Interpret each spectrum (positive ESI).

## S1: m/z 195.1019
INTENSE: [89.0603 / 154.0625 [C8H10O3+•]]
MODERATE: [109.9591 / 116.9684 / 133.0861 / 139.0391 [C7H7O3+ (loss of C4H8)] / 195.1017 [precursor]]
FAINT: [164.0835 / 167.0704 [C9H11O3+ (loss of C2H4)] / 171.9591 / 180.0784]
Best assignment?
The ion is C11H15O3+. Likely class: Phenols. Estimated probability 1.00. Retention time: 18.0 min.

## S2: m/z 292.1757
INTENSE: [95.0861 [C7H11+] / 155.1067 [C9H15O2+] / 215.1279 [C11H19O4+ (loss of C2H7NO2)]]
MODERATE: [169.0859 / 201.1121 [C10H17O4+ (loss of C3H9NO2)]]
FAINT: [123.0807 [C8H11O+] / 183.1018 [C10H15O3+]]
Identity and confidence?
C13H26NO6+; most likely C13H22O6 as [M+NH4]+. No structure assigned. Likely class: Carboxylic acids and derivatives. Estimated probability 0.96. Retention time: 18.0 min.
Structure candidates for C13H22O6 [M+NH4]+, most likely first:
  2,2-bis(acetyloxymethyl)pentyl acetate, CCCC(COC(C)=O)(COC(C)=O)COC(C)=O: 6%
  CCCCC(OC(C)=O)C(COC(C)=O)OC(C)=O (in silico): 4%
  4,7-diacetyloxyheptyl acetate, CC(=O)OCCCC(CCCOC(C)=O)OC(C)=O: 3%
  other: 87%

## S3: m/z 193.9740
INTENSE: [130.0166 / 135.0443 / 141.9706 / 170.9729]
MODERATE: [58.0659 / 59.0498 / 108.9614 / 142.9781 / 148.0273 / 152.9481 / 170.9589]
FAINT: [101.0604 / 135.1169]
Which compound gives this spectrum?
No confident match or formula. Retention time: 18.0 min.

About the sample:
Sample origin: Piper nigrum
Acquired on: Q Exactive
Material: leaf
Data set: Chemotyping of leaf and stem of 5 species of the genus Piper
Keywords: piper
